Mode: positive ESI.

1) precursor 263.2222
DOMINANT | 89.0604	133.0856	151.0966 [C6H15O4+ (loss of C8H16)]	263.2213 [C14H31O4+ precursor]
MAJOR | 113.1331 [C8H17+ (loss of C6H14O4)]	152.0981	157.1586 [C10H21O+ (loss of C4H10O3)]
MINOR | 97.0635	126.1078	135.0965	141.0836	147.0752	152.1180	156.1037	167.1416	188.1606	189.0916	191.0870	241.1476	243.1429	244.1065	246.9832
ID: Ion C14H31O4+, likely [M+H]+ of C14H30O4; structure open. Likely class: Organooxygen compounds. Confidence 0.93. Retention time: 324 s.
Candidates for C14H30O4 [M+H]+, with the chance of each: 2-[2-(2-octoxyethoxy)ethoxy]ethanol, CCCCCCCCOCCOCCOCCO: 41%; 2-[2-[2-(2-ethylhexoxy)ethoxy]ethoxy]ethanol, CCCCC(CC)COCCOCCOCCO: 3%; something else: 56%

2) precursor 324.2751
DOMINANT | 307.2493 [C16H35O5+ (loss of NH3)]
MAJOR | 195.1236 [C8H19O5+ (loss of C8H19N)]
MINOR | 89.0597 [C4H9O2+]	133.0872	177.1124 [C8H17O4+ (loss of C8H21NO)]	308.2494	324.2753 [C16H38NO5+ precursor]
TRACE | 95.0863	109.1003	147.0815	151.0954	152.0789	157.1591	165.0893	185.1026	193.1286	201.1839	222.1382	285.2759	304.1880	307.1913	322.2038
ID: Ion C16H38NO5+, likely [M+NH4]+ of C16H34O5; structure open. Likely class: Organooxygen compounds. Confidence 0.96. Retention time: 325 s.
Candidates for C16H34O5 [M+NH4]+, with the chance of each: CCCCCCCCOCCOCCOCCOCCO: 47%; 2-[2-[2-[2-(6-methylheptoxy)ethoxy]ethoxy]ethoxy]ethanol, CC(C)CCCCCOCCOCCOCCOCCO: 11%; 2-[2-[2-[2-(5-methylheptoxy)ethoxy]ethoxy]ethoxy]ethanol, CCC(C)CCCCOCCOCCOCCOCCO: 9%; 2-[2-[2-[2-(3-methylheptoxy)ethoxy]ethoxy]ethoxy]ethanol, CCCCC(C)CCOCCOCCOCCOCCO: 6%; something else: 27%

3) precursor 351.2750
DOMINANT | 351.2756 [C18H39O6+ precursor]
MAJOR | 89.0595 [C4H9O2+]	133.0868 [C6H13O3+]	177.1128 [C8H17O4+ (loss of C10H22O2)]	239.1493 [C10H23O6+ (loss of C8H16)]
MINOR | 113.1330 [C8H17+]	151.0965 [C6H15O4+]	157.1594 [C10H21O+ (loss of C8H18O5)]	195.1198	201.1838 [C12H25O2+ (loss of C6H14O4)]	240.1539	245.2115 [C14H29O3+ (loss of C4H10O3)]	307.2492 [C16H35O5+ (loss of C2H4O)]
TRACE | 90.0622	91.0731	117.0912 [C6H13O2+]	134.0899	178.1154	202.1877	221.1397 [C10H21O5+ (loss of C8H18O)]	263.2219 [C14H31O4+ (loss of C4H8O2)]	349.2043
ID: Ion C18H39O6+, likely [M+H]+ of C18H38O6; structure open. Likely class: Organooxygen compounds. Confidence 0.99. Retention time: 326 s.
Candidates for C18H38O6 [M+H]+, with the chance of each: 3,6,9,12,15-Pentaoxatricosan-1-ol, CCCCCCCCOCCOCCOCCOCCOCCO: 27%; something else: 73%

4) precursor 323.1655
DOMINANT | 323.1656 [C21H23O3+ precursor]
MAJOR | 176.0835 [C11H12O2+•]
MINOR | 133.0652 [C9H9O+ (loss of C12H14O2)]	151.0757 [C9H11O2+ (loss of C12H12O)]	161.0611	177.0885	185.0981	243.1040	281.1145
TRACE | 107.0481 [C7H7O+]	151.1131	153.0914 [C9H13O2+ (loss of C12H10O)]	171.0776	189.0911 [C12H13O2+ (loss of C9H10O)]	201.0918 [C13H13O2+ (loss of C8H10O)]	203.1042	215.1066 [C14H15O2+ (loss of C7H8O)]	229.1270	230.1312 [C15H18O2+•]	259.1712	308.1422 [C20H20O3+•]	321.2040
ID: Ion formula C21H23O3+; adduct and structure open. Confidence 0.94. Retention time: 335 s.

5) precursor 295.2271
DOMINANT | 277.2148 [C18H29O2+ (loss of H2O)]	295.2278 [C18H31O3+ precursor]
MAJOR | 83.0852 [C6H11+]	107.0852 [C8H11+ (loss of C10H20O3)]	135.1167 [C10H15+ (loss of C8H16O3)]	149.1314 [C11H17+ (loss of C7H14O3)]	155.1040	259.2054 [C18H27O+ (loss of 2 H2O)]	278.2212	279.2332
MINOR | 95.0851 [C7H11+]	114.0897	133.1007 [C10H13+ (loss of C8H18O3)]	141.1249	149.0230	161.1326 [C12H17+ (loss of C6H14O3)]	169.1240	171.1024 [C9H15O3+ (loss of C9H16)]	175.1444	189.1123	209.1171 [C12H17O3+ (loss of C6H14)]	277.1770
ID: Ion formula C18H31O3+; adduct and structure open. Confidence 0.99. Retention time: 339 s.

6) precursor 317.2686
DOMINANT | 263.2354 [C18H31O+ (loss of 3 H2O)]	281.2486 [C18H33O2+ (loss of 2 H2O)]	299.2591 [C18H35O3+ (loss of H2O)]
MAJOR | 83.0860 [C6H11+]	91.0541 [C7H7+]	95.0852 [C7H11+]	97.1022 [C7H13+]	107.0859 [C8H11+]	111.1171 [C8H15+]	121.1009 [C9H13+ (loss of C9H24O4)]	125.0965 [C8H13O+ (loss of C10H24O3)]	125.1331 [C9H17+ (loss of C9H20O4)]	127.0756 [C7H11O2+ (loss of C11H26O2)]	129.0986	133.1006 [C10H13+ (loss of C8H24O4)]	147.1168 [C11H15+ (loss of C7H22O4)]	152.1105	161.1312	163.1510	175.1497	207.1741	245.2267 [C18H29+ (loss of H8O4)]
ID: Ion C18H37O4+, likely [M+H]+ of C18H36O4; structure open. Likely class: Fatty Acyls. Confidence 1.00. Retention time: 345 s.
Candidates for C18H36O4 [M+H]+, with the chance of each: 9,10-Dihydroxystearic acid, CCCCCCCCC(O)C(O)CCCCCCCC(=O)O: 16%; 11,18-dihydroxyoctadecanoic acid, O=C(O)CCCCCCCCCC(O)CCCCCCCO: 12%; 9,18-dihydroxyoctadecanoic acid, O=C(O)CCCCCCCC(O)CCCCCCCCCO: 10%; 10,18-dihydroxyoctadecanoic acid, O=C(O)CCCCCCCCC(O)CCCCCCCCO: 6%; 3,18-dihydroxyoctadecanoate, O=C(O)CC(O)CCCCCCCCCCCCCCCO: 4%; something else: 52%

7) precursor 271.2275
DOMINANT | 235.2059 [C16H27O+ (loss of 2 H2O)]
MAJOR | 97.1023	109.1009 [C8H13+ (loss of C8H18O3)]	125.1330 [C9H17+ (loss of C7H14O3)]	133.1013 [C10H13+ (loss of C6H18O3)]	171.1386 [C10H19O2+ (loss of C6H12O)]	217.1938 [C16H25+ (loss of 3 H2O)]	236.2098	253.2162 [C16H29O2+ (loss of H2O)]	271.2271 [C16H31O3+ precursor]
MINOR | 85.0705	95.0858 [C7H11+ (loss of C9H20O3)]	107.0871	111.1169 [C8H15+ (loss of C8H16O3)]	135.1188	139.1125 [C9H15O+ (loss of C7H16O2)]	141.0939	151.1132	157.1245	161.1295	218.1985	251.2063
ID: Ion formula C16H31O3+; adduct and structure open. Confidence 0.95. Retention time: 349 s.

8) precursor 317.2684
DOMINANT | 281.2472 [C18H33O2+ (loss of 2 H2O)]	299.2576 [C18H35O3+ (loss of H2O)]
MAJOR | 81.0724	95.0869	97.1006 [C7H13+]	106.0866	107.0853 [C8H11+]	109.1029	111.1167 [C8H15+]	119.0853 [C9H11+ (loss of C9H26O4)]	121.1031	125.1304	127.0757 [C7H11O2+ (loss of C11H26O2)]	139.1124 [C9H15O+ (loss of C9H22O3)]	155.1049	155.1435 [C10H19O+ (loss of C8H18O3)]	165.1700	245.2262 [C18H29+ (loss of H8O4)]	253.2544	263.2365 [C18H31O+ (loss of 3 H2O)]	282.2496	300.2591
ID: Ion formula C18H37O4+; adduct and structure open. Likely class: Fatty Acyls. Confidence 0.99. Retention time: 353 s.
Candidates for C18H36O4 [M+H]+, with the chance of each: 9,10-Dihydroxystearic acid, CCCCCCCCC(O)C(O)CCCCCCCC(=O)O: 4%; 8,11-dihydroxyoctadecanoic acid, CCCCCCCC(O)CCC(O)CCCCCCC(=O)O: 4%; 7,8-dihydroxy stearic acid, CCCCCCCCCCC(O)C(O)CCCCCC(=O)O: 3%; something else: 89%

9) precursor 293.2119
DOMINANT | 293.2115 [C18H29O3+ precursor]
MAJOR | 151.1121 [C10H15O+ (loss of C8H14O2)]
MINOR | 91.0537 [C7H7+]	95.0493 [C6H7O+ (loss of C12H22O2)]	99.0808 [C6H11O+ (loss of C12H18O2)]	135.1195	152.1158	177.1267 [C12H17O+ (loss of C6H12O2)]	259.1671	275.2016 [C18H27O2+ (loss of H2O)]	277.2109
TRACE | 141.0884	147.1170 [C11H15+ (loss of C7H14O3)]	159.1159 [C12H15+ (loss of C6H14O3)]	165.1307	169.1058	183.1038	193.1194	195.1037	223.1314	275.1650	291.1966
ID: Ion formula C18H29O3+; adduct and structure open. Confidence 0.98. Retention time: 356 s.
Candidates for C18H28O3 [M+H]+, with the chance of each: 12,13(S)-EOTrE, CCC=CCC1OC1=CC=CCCCCCCCC(=O)O: 4%; something else: 96%

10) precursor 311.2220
DOMINANT | 193.1226 [C12H17O2+ (loss of C6H14O2)]	293.2103 [C18H29O3+ (loss of H2O)]
MAJOR | 194.1252	275.2043	294.2135
MINOR | 93.0706 [C7H9+]	105.0696 [C8H9+]	109.0628	113.0960 [C7H13O+ (loss of C11H18O3)]	125.0977	133.1012 [C10H13+ (loss of C8H18O4)]	151.1094	169.1259	179.1059 [C11H15O2+ (loss of C7H16O2)]	181.1612	267.2321 [C17H31O2+ (loss of CO2)]	276.2018	277.2127	291.1929	293.1738	295.2247	311.2201 [C18H31O4+ precursor]
ID: Ion formula C18H31O4+; adduct and structure open. Confidence 0.98. Retention time: 362 s.

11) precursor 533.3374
DOMINANT | 98.9845 [H4O4P+]	211.1104	267.1719 [C12H28O4P+]
MAJOR | 155.0472 [C4H12O4P+]	268.1795
MINOR | 209.1525 [C13H21O2+]	211.1439	212.1166	227.1318	245.1409	289.1792 [C18H25O3+]	295.2251	497.3498	517.3509	531.2917	531.3612
TRACE | 125.0993	205.1228	225.1079	263.2287	473.2857	513.3425
ID: Ion formula C24H55O8P2+; adduct and structure open. Likely class: Organic phosphoric acids and derivatives. Confidence 0.93. Retention time: 364 s.

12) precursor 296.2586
DOMINANT | 279.2324 [C18H31O2+ (loss of NH3)]	296.2587 [C18H34NO2+ precursor]
MAJOR | 109.1009 [C8H13+ (loss of C10H21NO2)]	141.1275 [C9H17O+ (loss of C9H17NO)]	183.1398	277.2166
MINOR | 95.0863 [C7H11+]	111.1169 [C8H15+ (loss of C10H19NO2)]	119.0855 [C9H11+ (loss of C9H23NO2)]	121.1011 [C9H13+ (loss of C9H21NO2)]	127.1113 [C8H15O+ (loss of C10H19NO)]	135.1174 [C10H15+ (loss of C8H19NO2)]	149.1341	153.0921 [C9H13O2+ (loss of C9H21N)]	153.1255	165.0177	167.1101	184.1370	193.1218	237.2186	251.2392	261.2203 [C18H29O+ (loss of H2O + NH3)]
ID: Ion formula C18H34NO2+; adduct and structure open. Confidence 1.00. Retention time: 368 s.

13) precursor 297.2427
DOMINANT | 279.2331 [C18H31O2+ (loss of H2O)]
MAJOR | 95.0860 [C7H11+]	109.1010 [C8H13+ (loss of C10H20O3)]	280.2347
MINOR | 81.0711	96.0899	113.0971 [C7H13O+ (loss of C11H20O2)]	123.1184	125.0983	133.1028	141.1273 [C9H17O+ (loss of C9H16O2)]	147.1154	151.1468	153.1256	155.1085	165.1266 [C11H17O+ (loss of C7H16O2)]	165.1659	169.1228 [C10H17O2+ (loss of C8H16O)]	251.2383 [C17H31O+ (loss of CH2O2)]	261.2229 [C18H29O+ (loss of 2 H2O)]	278.2176	297.2404 [C18H33O3+ precursor]
ID: Ion formula C18H33O3+; adduct and structure open. Confidence 1.00. Retention time: 396 s.

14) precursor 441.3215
DOMINANT | 315.1815 [C16H27O6+ (loss of C9H18)]	441.3223 [C25H45O6+ precursor]
MAJOR | 89.0588	133.0860	165.0913 [C10H13O2+]	247.2046 [C17H27O+ (loss of C8H18O5)]	291.2320 [C19H31O2+ (loss of C6H14O4)]	316.1844
MINOR | 121.0649 [C8H9O+]	127.1469	147.0782	149.0966 [C10H13O+]	177.1105	209.1164 [C12H17O3+]	210.1208	221.1558	248.2089	292.2395	335.2632	371.2194	423.3233
TRACE | 85.1012
ID: Ion C25H45O6+, likely [M+H]+ of C25H44O6; structure open. Likely class: Benzene and substituted derivatives. Confidence 0.93. Retention time: 406 s.
Candidates for C25H44O6 [M+H]+, with the chance of each: CCCCCCC(C)(C)c1ccc(OCCOCCOCCOCCOCCO)cc1: 23%; CCCCCCCCCc1ccc(OCCOCCOCCOCCOCCO)cc1: 22%; something else: 55%

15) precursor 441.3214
DOMINANT | 315.1811 [C16H27O6+ (loss of C9H18)]	441.3203 [C25H45O6+ precursor]
MAJOR | 121.0653 [C8H9O+]	133.0853	165.0904 [C10H13O2+]	247.2063 [C17H27O+ (loss of C8H18O5)]	291.2346	316.1852
MINOR | 89.0596	127.1473 [C9H19+]	134.0884	147.0819	163.1093	177.1120	209.1199	210.1217	227.1300	248.2057	253.1438 [C14H21O4+ (loss of C11H24O2)]	271.1534 [C14H23O5+ (loss of C11H22O)]	279.2337 [C18H31O2+ (loss of C7H14O4)]	292.2360
ID: Ion C25H45O6+, likely [M+H]+ of C25H44O6; structure open. Likely class: Benzene and substituted derivatives. Confidence 0.91. Retention time: 407 s.
Candidates for C25H44O6 [M+H]+, with the chance of each: CCCCCCC(C)(C)c1ccc(OCCOCCOCCOCCOCCO)cc1: 23%; CCCCCCCCCc1ccc(OCCOCCOCCOCCOCCO)cc1: 22%; something else: 55%

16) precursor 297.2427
DOMINANT | 279.2332 [C18H31O2+ (loss of H2O)]
MAJOR | 107.0860 [C8H11+ (loss of C10H22O3)]	109.1022 [C8H13+ (loss of C10H20O3)]	111.1180	121.1014 [C9H13+ (loss of C9H20O3)]	169.1218 [C10H17O2+ (loss of C8H16O)]	183.1394	233.2254 [C17H29+ (loss of CH2O2 + H2O)]	261.2222 [C18H29O+ (loss of 2 H2O)]	263.2399	281.2464
MINOR | 93.0686	99.0809 [C6H11O+ (loss of C12H22O2)]	135.1184	153.1268 [C10H17O+ (loss of C8H16O2)]	167.1411	175.1513	199.1676	243.2128	257.2458	261.2585	280.2347
ID: Ion formula C18H33O3+; adduct and structure open. Confidence 0.99. Retention time: 410 s.

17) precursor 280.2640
DOMINANT | 263.2371 [C18H31O+ (loss of NH3)]	280.2630 [C18H34NO+ precursor]
MAJOR | 95.0859 [C7H11+ (loss of C11H23NO)]	97.1011 [C7H13+ (loss of C11H21NO)]	109.1012 [C8H13+ (loss of C10H21NO)]	123.1170 [C9H15+ (loss of C9H19NO)]	149.0236	245.2269 [C18H29+ (loss of H2O + NH3)]
MINOR | 81.0698 [C6H9+ (loss of C12H25NO)]	83.0844	107.0862 [C8H11+ (loss of C10H23NO)]	121.1032	128.1089	137.1333 [C10H17+ (loss of C8H17NO)]	142.1243	151.1099	151.1506	161.1333	165.1270 [C11H17O+ (loss of C7H17N)]	165.1624	179.1428 [C12H19O+ (loss of C6H15N)]	264.2417
ID: Ion formula C18H34NO+; adduct and structure open. Confidence 0.95. Retention time: 424 s.

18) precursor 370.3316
DOMINANT | 106.0868 [C4H12NO2+]	370.3318 [C22H44NO3+ precursor]
MINOR | 88.0760 [C4H10NO+]	145.1048	295.2670	309.2776 [C20H37O2+ (loss of C2H7NO)]	310.2761 [C19H36NO2+ (loss of C3H8O)]	352.3209 [C22H42NO2+ (loss of H2O)]
TRACE | 83.0510	89.0791	111.1170 [C8H15+]	123.1154	147.1189	153.1298	157.1037	227.1287	242.1395	263.2375	351.2874	353.3206	358.2165	359.1992
ID: Ion formula C22H44NO3+; adduct and structure open. Confidence 1.00. Retention time: 428 s.

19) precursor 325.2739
DOMINANT | 307.2633 [C20H35O2+ (loss of H2O)]
MAJOR | 109.1012 [C8H13+]	111.1175 [C8H15+]	121.1013 [C9H13+]	123.1170 [C9H15+]	127.1144	135.1172 [C10H15+ (loss of C10H22O3)]	223.1723	279.2671 [C19H35O+ (loss of CH2O2)]	308.2676	309.2786	325.2719 [C20H37O3+ precursor]
MINOR | 105.0703 [C8H9+]	122.1059	193.1591 [C13H21O+ (loss of C7H16O2)]	197.1554	222.1173	273.2632	291.2024	291.2668	308.2905	310.3088
ID: Ion formula C20H37O3+; adduct and structure open. Confidence 0.95. Retention time: 433 s.
Candidates for C20H36O3 [M+H]+, with the chance of each: CC(CCC1C(C)(O)CCC2C(C)(C)CCCC21C)CC(=O)O: 6%; something else: 94%

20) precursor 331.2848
DOMINANT | 239.2379 [C16H31O+ (loss of C3H8O3)]	313.2752 [C19H37O3+ (loss of H2O)]
MAJOR | 95.0839	97.0988	109.1021 [C8H13+]	123.1142	151.0958 [C6H15O4+ (loss of C13H24)]	155.1804 [C11H23+ (loss of C8H16O4)]	257.2447	314.2796
MINOR | 81.0704 [C6H9+]	85.1010 [C6H13+]	109.0670	111.1154	124.1221	151.1475 [C11H19+ (loss of C8H20O4)]	163.0724	194.0720	214.1636	240.2383	248.0873	329.6897
ID: Ion formula C19H39O4+; adduct and structure open. Confidence 1.00. Retention time: 448 s.

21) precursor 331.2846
DOMINANT | 239.2367 [C16H31O+ (loss of C3H8O3)]	313.2743 [C19H37O3+ (loss of H2O)]
MAJOR | 85.1012 [C6H13+]	95.0847 [C7H11+]	109.1001 [C8H13+]	123.1114	240.2446	314.2799
MINOR | 89.0623	97.1012 [C7H13+]	99.1163	127.1505	147.1186	179.1893	187.1448	190.1757	217.1091	222.0996	257.2459 [C16H33O2+ (loss of C3H6O2)]	258.2473	275.2552	296.1970
ID: Tentative: MG 16:0 (C19H38O4, [M+H]+). The spectrum does not separate it from Ceratodictyol. Belongs to monoacylglycerol. Retention time: 449 s.

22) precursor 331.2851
DOMINANT | 239.2383 [C16H31O+ (loss of C3H8O3)]	313.2739 [C19H37O3+ (loss of H2O)]
MAJOR | 95.0848 [C7H11+]	97.1001	221.2248	240.2439	257.2453	314.2752
MINOR | 81.0692 [C6H9+]	85.1036	109.1027	113.1341	123.1175 [C9H15+]	125.1252	127.1144	135.1242	155.1711	191.0705	258.2450	295.1882	315.1266	315.2794
ID: Ion formula C19H39O4+; adduct and structure open. Confidence 1.00. Retention time: 450 s.

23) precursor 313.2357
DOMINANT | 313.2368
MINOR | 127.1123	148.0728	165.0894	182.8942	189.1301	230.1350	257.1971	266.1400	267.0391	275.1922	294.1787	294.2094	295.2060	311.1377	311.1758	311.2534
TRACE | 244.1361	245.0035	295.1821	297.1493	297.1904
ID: Not annotated. Retention time: 582 s.

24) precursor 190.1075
DOMINANT | 130.0869 [C6H12NO2+ (loss of C2H4O2)]	190.1071 [C8H16NO4+ precursor]
MAJOR | 87.0430 [C4H7O2+ (loss of C4H9NO2)]
MINOR | 88.0484	108.9032	109.0505 [C3H9O4+ (loss of C5H7N)]	112.0563	124.0358	145.0739	149.0735	149.0805 [C6H13O4+ (loss of C2H3N)]	156.9171	161.0984	162.1017	165.9590	172.0963 [C8H14NO3+ (loss of H2O)]	187.1205
TRACE | 133.9759
ID: Ion formula C8H16NO4+; adduct and structure open. Confidence 0.94. Retention time: 583 s.

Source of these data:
Listed for the study as a whole: Homo sapiens, environmental samples
Instrument: maXis
Preparation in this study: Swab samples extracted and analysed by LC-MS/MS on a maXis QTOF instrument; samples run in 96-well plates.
Material: house floor surface
Dataset: Amazon skin and environmental samples
Repository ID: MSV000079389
